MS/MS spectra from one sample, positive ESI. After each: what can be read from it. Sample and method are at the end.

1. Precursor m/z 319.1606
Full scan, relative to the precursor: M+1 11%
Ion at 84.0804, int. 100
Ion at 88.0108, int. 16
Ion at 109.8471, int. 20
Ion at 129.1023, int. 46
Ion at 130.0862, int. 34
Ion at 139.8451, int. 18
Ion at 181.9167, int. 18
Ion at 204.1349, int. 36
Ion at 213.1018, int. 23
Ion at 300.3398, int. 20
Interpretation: Ion C12H23N4O6+, likely [M+H]+ of C12H22N4O6; structure open. Retention time: 853 s. CE 50.
Assigned peaks: 84.0804: C5H10N+; 129.1023: C6H13N2O+; 130.0862: C6H12NO2+; 204.1349: C8H18N3O3+
Candidates for C12H22N4O6 [M+H]+, with the chance of each: aspartylglycyllysine, NCCCCC(NC(=O)CNC(=O)C(N)CC(=O)O)C(=O)O: 48%; none of these: 52%

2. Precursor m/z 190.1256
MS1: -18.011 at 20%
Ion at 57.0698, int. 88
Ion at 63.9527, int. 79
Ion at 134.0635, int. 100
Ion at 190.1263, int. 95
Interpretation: Ion C9H20NOS+, likely [M+H]+ of C9H19NOS; structure open. Retention time: 1046 s. CE 50.
Assigned peaks: 57.0698: C4H9+; 134.0635: C5H12NOS+ loss of C4H8; 190.1263: C9H20NOS+ (precursor)
Candidates for C9H19NOS [M+H]+, with the chance of each: 2-tert-butyl-1-methylidenethiazinane 1-oxide, C=S1(=O)CCCCN1C(C)(C)C: 15%; none of these: 85%

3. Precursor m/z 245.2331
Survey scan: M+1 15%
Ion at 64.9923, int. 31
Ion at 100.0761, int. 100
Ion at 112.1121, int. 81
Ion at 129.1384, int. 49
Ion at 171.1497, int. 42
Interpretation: N1-acetylspermine, CC(=O)NCCCNCCCCNCCCN; C12H28N4O, [M+H]+. No standard was run. Retention time: 879 s. CE 50.
Assigned peaks: 100.0761: C5H10NO+ (piece *CCCNC(C)=O); 112.1121: C7H14N+; 129.1384: C7H17N2+ (piece *CCCCNCCCN); 171.1497: C9H19N2O+ (piece *CCCCNCCCNC(C)=O)
Candidates for C12H28N4O [M+H]+, with the chance of each: N1-acetylspermine, CC(=O)NCCCNCCCCNCCCN: 92%; none of these: 8%

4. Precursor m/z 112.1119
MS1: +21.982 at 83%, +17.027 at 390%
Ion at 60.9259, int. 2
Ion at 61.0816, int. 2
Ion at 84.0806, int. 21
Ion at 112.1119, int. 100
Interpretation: Ion formula C7H14N+; adduct and structure open. Possibly formed in the source. Retention time: 825 s. CE 50.
Assigned peaks: 84.0806: C5H10N+ loss of C2H4; 112.1119: C7H14N+ (precursor)

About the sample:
Organism or sample type: Homo sapiens (uninfected)
Instrument: Thermo Orbitrap Exploris 240
Time: 8 h
Health: uninfected
Material: red blood cells
Dose: 41 µM
Sample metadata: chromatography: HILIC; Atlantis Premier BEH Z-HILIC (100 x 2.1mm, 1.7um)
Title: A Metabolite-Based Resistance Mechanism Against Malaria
